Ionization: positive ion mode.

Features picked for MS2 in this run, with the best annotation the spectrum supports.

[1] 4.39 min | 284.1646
284.1643(999) <C18H22NO2+ (precursor)>
240.1378(130) <C16H18NO+>
199.0759(671) <C13H11O2+>
175.1490(99) <C13H19+>
171.0805(578) <C12H11O+>
164.1075(101) <C10H14NO+>
157.0650(122) <C11H9O+>
153.0700(202) <C12H9+>
151.0990(136) <C9H13NO+•>
149.0599(224) <C9H9O2+>
138.0918(83) <C8H12NO+>
137.0962(92) <C9H13O+>
133.0652(106) <C9H9O+>
125.0965(99) <C8H13O+>
121.1014(98) <C9H13+>
112.0758(890) <C6H10NO+>
109.1013(91) <C8H13+>
109.0646(79) <C7H9O+>
107.0855(86) <C8H11+>
101.0598(110) <C5H9O2+>
97.0650(85) <C6H9O+>
95.0856(142) <C7H11+>
91.8894(98)
86.0966(316) <C5H12N+>
84.0810(127) <C5H10N+>
81.0702(148) <C6H9+>
71.0858(91) <C5H11+>
69.0702(300) <C5H9+>
Annotation?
Likely formula C18H21NO2 ([M+H]+, ion C18H22NO2+).
Candidates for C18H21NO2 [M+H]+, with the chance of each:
- O=C(C=CC=CC=Cc1ccc(O)cc1)N1CCCCC1 (in silico) 0.14
- something else 0.86

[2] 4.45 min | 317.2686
281.2476(206) <C18H33O2+>
263.2373(560) <C18H31O+>
245.2266(468) <C18H29+>
175.1484(265)
165.1274(170) <C11H17O+>
163.1483(255) <C12H19+>
161.1325(348) <C12H17+>
149.1326(275) <C11H17+>
147.1171(292) <C11H15+>
135.1170(272) <C10H15+>
133.1014(293) <C10H13+>
125.0965(182) <C8H13O+>
123.1169(274) <C9H15+>
121.1013(333) <C9H13+>
119.0858(175) <C9H11+>
111.1170(456) <C8H15+>
109.1013(436) <C8H13+>
107.0857(313) <C8H11+>
97.1013(999) <C7H13+>
97.0648(238) <C6H9O+>
95.0856(787) <C7H11+>
93.0699(258) <C7H9+>
83.0857(910) <C6H11+>
81.0701(696) <C6H9+>
69.0702(928) <C5H9+>
67.0546(231) <C5H7+>
57.0704(354) <C4H9+>
55.0547(338) <C4H7+>
What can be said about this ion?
Likely formula C18H36O4 ([M+H]+, ion C18H37O4+). Likely class: Fatty Acyls.

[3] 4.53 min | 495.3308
221.1538(216) <C14H21O2+>
173.1330(230) <C13H17+>
159.1170(226) <C12H15+>
147.1173(220) <C11H15+>
145.1016(304) <C11H13+>
137.0601(396) <C8H9O2+>
135.0806(199) <C9H11O+>
133.1015(328) <C10H13+>
131.0858(218) <C10H11+>
121.1013(361) <C9H13+>
119.0859(276) <C9H11+>
111.0806(197) <C7H11O+>
109.1013(319) <C8H13+>
109.0650(234) <C7H9O+>
107.0856(368) <C8H11+>
105.0700(347) <C8H9+>
99.0805(431) <C6H11O+>
97.0648(209) <C6H9O+>
95.0855(625) <C7H11+>
93.0699(479) <C7H9+>
91.0543(233) <C7H7+>
86.0602(470)
85.0649(251) <C5H9O+>
83.0857(210) <C6H11+>
81.0700(999) <C6H9+>
79.0544(210) <C6H7+>
69.0702(247) <C5H9+>
67.0546(291) <C5H7+>
What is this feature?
Ion formula C28H47O7+; adduct and structure open.
Candidates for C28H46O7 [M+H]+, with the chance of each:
- Pladienolide A, CCC(O)C(C)C1OC1CC(C)C=CC=C(C)C1OC(=O)CC(O)CCC(C)(O)C(O)C=CC1C 0.10
- CCC(O)C(C)C1OC1CC(C)C=CC=CC1OC(=O)C(C)C(O)CCC(C)(O)C(O)C=CC1C 0.07
- CCC(O)C(C)C1OC1CC(C)(O)C=CC=C(C)C1OC(=O)CC(O)CCC(C)(O)CC=CC1C 0.04
- CCC(O)C(C)C1OC1CC(C)C=CC=C(C)C1OC(=O)CC(O)CCC(C)(O)CCC(=O)C1C 0.03
- something else 0.76

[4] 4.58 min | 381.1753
173.0812(57) <C8H13O4+>
159.0652(63) <C7H11O4+>
156.0739(89)
155.0704(999) <C8H11O3+>
141.0550(160) <C7H9O3+>
127.0757(108) <C7H11O2+>
127.0392(50) <C6H7O3+>
125.0599(169) <C7H9O2+>
113.0599(59) <C6H9O2+>
111.0443(62) <C6H7O2+>
109.0286(100) <C6H5O2+>
99.0441(332) <C5H7O2+>
95.0492(294) <C6H7O+>
87.0442(45) <C4H7O2+>
85.0285(138) <C4H5O2+>
81.0701(49) <C6H9+>
81.0337(71) <C5H5O+>
75.0443(95) <C3H7O2+>
71.0495(58) <C4H7O+>
Best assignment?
Ion formula C16H29O10+; adduct and structure open.
Candidates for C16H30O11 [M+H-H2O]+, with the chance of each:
- COCC1OC(OC2C(COC)OC(O)C(OC)C2O)C(OC)C(O)C1O 0.30
- COCC1OC(OC2C(COC)OC(O)C(O)C2OC)C(O)C(OC)C1O 0.12
- something else 0.58

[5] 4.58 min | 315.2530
297.2430(142)
280.2354(277)
279.2320(999) <C18H31O2+>
261.2213(295) <C18H29O+>
243.2112(142)
184.0762(747)
179.1434(115)
161.1324(128)
149.1328(144) <C11H17+>
149.0599(212)
147.1171(203) <C11H15+>
137.1329(139) <C10H17+>
135.1172(287) <C10H15+>
133.1016(163)
123.1171(298) <C9H15+>
121.1015(359) <C9H13+>
119.0858(159) <C9H11+>
111.1171(176)
109.1014(689) <C8H13+>
107.0857(250) <C8H11+>
97.1013(225) <C7H13+>
97.0649(130) <C6H9O+>
95.0856(912) <C7H11+>
93.0700(224) <C7H9+>
83.0857(257) <C6H11+>
81.0701(880) <C6H9+>
69.0702(291) <C5H9+>
67.0546(408) <C5H7+>
Annotation?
[M+H]+ of C18H34O4. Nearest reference: FA 18:1;O2; the fit is partial. Class: fatty acid.

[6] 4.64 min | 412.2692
208.0608(285) <C10H10NO4+>
176.0345(90) <C9H6NO3+>
175.1116(97) <C12H15O+>
173.0811(170) <C8H13O4+>
159.1168(107) <C12H15+>
155.0704(999) <C8H11O3+>
145.1012(90) <C11H13+>
141.0552(106) <C7H9O3+>
135.1170(155) <C10H15+>
135.0808(96) <C9H11O+>
125.0600(188) <C7H9O2+>
121.1015(186) <C9H13+>
116.0706(110)
113.0597(143) <C6H9O2+>
111.0442(122) <C6H7O2+>
109.1014(140) <C8H13+>
107.0856(122) <C8H11+>
99.0441(254) <C5H7O2+>
95.0855(229) <C7H11+>
95.0491(305) <C6H7O+>
93.0699(146) <C7H9+>
89.0597(141)
81.0700(186) <C6H9+>
81.0336(139) <C5H5O+>
79.0544(137) <C6H7+>
70.0654(187)
69.0702(175) <C5H9+>
55.0547(98) <C4H7+>
Annotation?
Tentative composition C22H38NO6+.

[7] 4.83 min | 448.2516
448.2509(182) <C25H38NO4S+ (precursor)>
402.2467(182) <C24H36NO2S+>
388.2317(127) <C23H34NO2S+>
192.0331(92) <C6H10NO4S+>
175.1487(91) <C13H19+>
157.1016(91) <C12H13+>
146.0275(112) <C5H8NO2S+>
145.1016(121) <C11H13+>
135.1174(98) <C10H15+>
133.1017(127) <C10H13+>
132.0116(999) <C4H6NO2S+>
131.0860(136) <C10H11+>
129.0702(108) <C10H9+>
121.1016(88) <C9H13+>
119.0857(180) <C9H11+>
117.0702(145) <C9H9+>
116.0708(358) <C5H10NO2+>
109.1016(101) <C8H13+>
107.0857(103) <C8H11+>
105.0701(233) <C8H9+>
95.0856(287) <C7H11+>
93.0700(223) <C7H9+>
91.0542(186) <C7H7+>
86.0061(153) <C3H4NS+>
81.0700(216) <C6H9+>
79.0544(263) <C6H7+>
69.0703(122) <C5H9+>
67.0545(289) <C5H7+>
Annotation?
Formula only (level 4): C25H37NO4S, [M+H]+.

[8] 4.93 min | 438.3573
405.2641(76)
299.2583(999) <C18H35O3+>
205.1224(103) <C13H17O2+>
189.1280(95) <C13H17O+>
180.1021(84) <C10H14NO2+>
175.1488(74) <C13H19+>
173.1327(67) <C13H17+>
165.0911(93) <C10H13O2+>
161.1325(113) <C12H17+>
151.1121(79) <C10H15O+>
151.0754(77) <C9H11O2+>
149.0965(108) <C10H13O+>
135.1171(134) <C10H15+>
133.1015(93) <C10H13+>
123.1171(74) <C9H15+>
121.1014(106) <C9H13+>
119.0858(80) <C9H11+>
109.1014(177) <C8H13+>
107.0855(125) <C8H11+>
97.0649(88) <C6H9O+>
95.0857(138) <C7H11+>
93.0700(177) <C7H9+>
81.0700(153) <C6H9+>
79.0544(66) <C6H7+>
69.0702(123) <C5H9+>
67.0546(70) <C5H7+>
62.0604(226) <C2H8NO+>
57.0703(93) <C4H9+>
Annotation?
Tentative composition C26H48NO4+.
